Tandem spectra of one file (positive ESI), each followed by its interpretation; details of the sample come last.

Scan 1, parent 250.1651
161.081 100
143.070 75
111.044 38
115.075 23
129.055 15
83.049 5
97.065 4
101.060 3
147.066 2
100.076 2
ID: Ion C11H24NO5+, likely [M+NH4]+ of C11H20O5; structure open. Confidence 0.99. Eluted at 5.8 min.
Candidates for C11H20O5 [M+NH4]+, with the chance of each: 7-(4-hydroxybutoxy)-7-oxoheptanoic acid, O=C(O)CCCCCC(=O)OCCCCO (11%) | 6-O-(4-hydroxybutyl) 1-O-methyl hexanedioate, COC(=O)CCCCC(=O)OCCCCO (8%) | other (81%)
Peak formulas, by exact mass: m/z 83.049 C5H7O+ (loss of C6H17NO4) | m/z 111.044 C6H7O2+ (loss of C5H17NO3) | m/z 115.075 C6H11O2+ (loss of C5H13NO3) | m/z 129.055 C6H9O3+ (loss of C5H15NO2) | m/z 161.081 C7H13O4+ (loss of C4H11NO)

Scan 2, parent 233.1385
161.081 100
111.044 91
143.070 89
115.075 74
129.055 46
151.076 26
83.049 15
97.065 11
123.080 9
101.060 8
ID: Ion C11H21O5+, likely [M+H]+ of C11H20O5; structure open. Class: Hydroxy acids and derivatives. Confidence 0.99. Eluted at 5.8 min.
Candidates for C11H20O5 [M+H]+, with the chance of each: 6-O-(4-hydroxybutyl) 1-O-methyl hexanedioate, COC(=O)CCCCC(=O)OCCCCO (15%) | 7-(4-hydroxybutoxy)-7-oxoheptanoic acid, O=C(O)CCCCCC(=O)OCCCCO (9%) | 7-(3-hydroxybutoxy)-7-oxoheptanoic acid, CC(O)CCOC(=O)CCCCCC(=O)O (4%) | other (72%)
Peak formulas, by exact mass: m/z 83.049 C5H7O+ (loss of C6H14O4) | m/z 97.065 C6H9O+ (loss of C5H12O4) | m/z 101.060 C5H9O2+ (loss of C6H12O3) | m/z 111.044 C6H7O2+ (loss of C5H14O3) | m/z 115.075 C6H11O2+ (loss of C5H10O3) | m/z 123.080 C8H11O+ (loss of C3H10O4) | m/z 129.055 C6H9O3+ (loss of C5H12O2) | m/z 143.070 C7H11O3+ (loss of C4H10O2) | m/z 151.076 C9H11O2+ (loss of C2H10O3) | m/z 161.081 C7H13O4+ (loss of C4H8O)

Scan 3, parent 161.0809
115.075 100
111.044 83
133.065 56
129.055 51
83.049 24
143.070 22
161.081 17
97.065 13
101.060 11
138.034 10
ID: Composition C7H13O4+; not identified further. Confidence 1.00. Co-elutes with scan 1, which gives this ion as a fragment: possibly formed in the source. Eluted at 5.8 min.
Peak formulas, by exact mass: m/z 83.049 C5H7O+ (loss of C2H6O3) | m/z 97.065 C6H9O+ (loss of CH2O2 + H2O) | m/z 101.060 C5H9O2+ (loss of C2H4O2) | m/z 111.044 C6H7O2+ (loss of CH6O2) | m/z 115.075 C6H11O2+ (loss of CH2O2) | m/z 129.055 C6H9O3+ (loss of CH4O) | m/z 143.070 C7H11O3+ (loss of H2O) | m/z 161.081 C7H13O4+ (precursor)

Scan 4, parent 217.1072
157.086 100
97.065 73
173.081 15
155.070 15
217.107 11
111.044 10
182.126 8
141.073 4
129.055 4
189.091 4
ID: Composition C10H17O5+; not identified further. Confidence 0.95. Eluted at 5.8 min.
Peak formulas, by exact mass: m/z 97.065 C6H9O+ (loss of C4H8O4) | m/z 111.044 C6H7O2+ (loss of C4H10O3) | m/z 155.070 C8H11O3+ (loss of C2H6O2) | m/z 157.086 C8H13O3+ (loss of C2H4O2) | m/z 173.081 C8H13O4+ (loss of C2H4O) | m/z 217.107 C10H17O5+ (precursor)

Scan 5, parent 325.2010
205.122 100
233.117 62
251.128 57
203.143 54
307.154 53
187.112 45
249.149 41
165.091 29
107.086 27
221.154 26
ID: Composition C18H29O5+; not identified further. Confidence 0.99. Eluted at 5.8 min.
Peak formulas, by exact mass: m/z 107.086 C8H11+ | m/z 165.091 C10H13O2+ (loss of C8H16O3) | m/z 203.143 C14H19O+ (loss of C4H10O4) | m/z 205.122 C13H17O2+ (loss of C5H12O3) | m/z 221.154 C14H21O2+ (loss of C4H8O3) | m/z 249.149 C15H21O3+ (loss of C3H8O2) | m/z 251.128 C14H19O4+ (loss of C4H10O)

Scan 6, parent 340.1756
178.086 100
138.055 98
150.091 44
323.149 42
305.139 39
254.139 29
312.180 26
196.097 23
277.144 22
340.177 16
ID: Composition C17H26NO6+; not identified further. Confidence 1.00. Eluted at 5.8 min.
Peak formulas, by exact mass: m/z 150.091 C9H12NO+ (loss of C8H14O5) | m/z 178.086 C10H12NO2+ (loss of C7H14O4) | m/z 196.097 C10H14NO3+ (loss of C7H12O3) | m/z 254.139 C13H20NO4+ (loss of C4H6O2) | m/z 277.144 C16H21O4+ (loss of CH5NO2) | m/z 305.139 C17H21O5+ (loss of H2O + NH3) | m/z 312.180 C16H26NO5+ (loss of CO) | m/z 323.149 C17H23O6+ (loss of NH3) | m/z 340.177 C17H26NO6+ (precursor)

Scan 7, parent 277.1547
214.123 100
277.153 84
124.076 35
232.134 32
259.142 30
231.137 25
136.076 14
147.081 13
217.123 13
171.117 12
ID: Composition C15H21N2O3+; not identified further. Confidence 0.97. Eluted at 5.8 min.
Peak formulas, by exact mass: m/z 124.076 C7H10NO+ (loss of C8H11NO2) | m/z 136.076 C8H10NO+ (loss of C7H11NO2) | m/z 147.081 C10H11O+ (loss of C5H10N2O2) | m/z 171.117 C13H15+ (loss of C2H6N2O3) | m/z 214.123 C14H16NO+ (loss of CH5NO2) | m/z 217.123 C14H17O2+ (loss of CH4N2O) | m/z 232.134 C14H18NO2+ (loss of CH3NO) | m/z 277.153 C15H21N2O3+ (precursor)

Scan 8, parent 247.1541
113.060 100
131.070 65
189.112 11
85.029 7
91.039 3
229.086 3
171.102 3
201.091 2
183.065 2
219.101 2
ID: Ion C12H23O5+, likely [M+H]+ of C12H22O5; structure open. Confidence 0.91. Eluted at 5.8 min.
Peak formulas, by exact mass: m/z 85.029 C4H5O2+ (loss of C8H18O3) | m/z 113.060 C6H9O2+ (loss of C6H14O3) | m/z 131.070 C6H11O3+ (loss of C6H12O2) | m/z 189.112 C9H17O4+ (loss of C3H6O)

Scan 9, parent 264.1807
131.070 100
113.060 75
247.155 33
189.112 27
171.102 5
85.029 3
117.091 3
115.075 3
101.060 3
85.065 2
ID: Ion C12H26NO5+, likely [M+NH4]+ of C12H22O5; structure open. Confidence 0.95. Eluted at 5.8 min.
Peak formulas, by exact mass: m/z 113.060 C6H9O2+ (loss of C6H17NO3) | m/z 131.070 C6H11O3+ (loss of C6H15NO2) | m/z 171.102 C9H15O3+ (loss of C3H11NO2) | m/z 189.112 C9H17O4+ (loss of C3H9NO) | m/z 247.155 C12H23O5+ (loss of NH3)

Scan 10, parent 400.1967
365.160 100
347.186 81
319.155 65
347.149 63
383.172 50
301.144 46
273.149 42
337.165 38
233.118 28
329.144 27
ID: Ion C19H30NO8+, likely [M+NH4]+ of C19H26O8; structure open. Confidence 0.94. Eluted at 5.9 min.
Peak formulas, by exact mass: m/z 233.118 C14H17O3+ (loss of C5H13NO5) | m/z 273.149 C17H21O3+ (loss of C2H9NO5) | m/z 301.144 C18H21O4+ (loss of CH9NO4) | m/z 319.155 C18H23O5+ (loss of CH7NO3) | m/z 337.165 C18H25O6+ (loss of CH5NO2) | m/z 347.149 C19H23O6+ (loss of 2 H2O + NH3) | m/z 365.160 C19H25O7+ (loss of H2O + NH3)

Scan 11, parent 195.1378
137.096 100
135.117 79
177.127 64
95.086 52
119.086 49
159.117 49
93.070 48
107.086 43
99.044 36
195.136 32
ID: Composition C12H19O2+; not identified further. Confidence 1.00. Eluted at 5.9 min.
Peak formulas, by exact mass: m/z 93.070 C7H9+ (loss of C5H10O2) | m/z 95.086 C7H11+ (loss of C5H8O2) | m/z 99.044 C5H7O2+ (loss of C7H12) | m/z 107.086 C8H11+ (loss of C4H8O2) | m/z 119.086 C9H11+ (loss of C3H8O2) | m/z 135.117 C10H15+ (loss of C2H4O2) | m/z 137.096 C9H13O+ (loss of C3H6O) | m/z 159.117 C12H15+ (loss of 2 H2O) | m/z 177.127 C12H17O+ (loss of H2O) | m/z 195.136 C12H19O2+ (precursor)

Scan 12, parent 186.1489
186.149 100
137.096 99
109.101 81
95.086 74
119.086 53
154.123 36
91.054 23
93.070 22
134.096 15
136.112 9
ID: Composition C10H20NO2+; not identified further. Confidence 1.00. Eluted at 5.9 min.
Peak formulas, by exact mass: m/z 91.054 C7H7+ (loss of C3H13NO2) | m/z 93.070 C7H9+ (loss of C3H11NO2) | m/z 95.086 C7H11+ (loss of C3H9NO2) | m/z 109.101 C8H13+ (loss of C2H7NO2) | m/z 119.086 C9H11+ (loss of CH9NO2) | m/z 134.096 C9H12N+ (loss of CH8O2) | m/z 136.112 C9H14N+ (loss of CH6O2) | m/z 137.096 C9H13O+ (loss of CH7NO) | m/z 154.123 C9H16NO+ (loss of CH4O) | m/z 186.149 C10H20NO2+ (precursor)

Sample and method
Source given for the study: environmental samples
MS platform: Q Exactive
Setting: coral reef
Material: reef water dissolved organic matter
Title: Moorea2021 Diel PearlJam Recharge
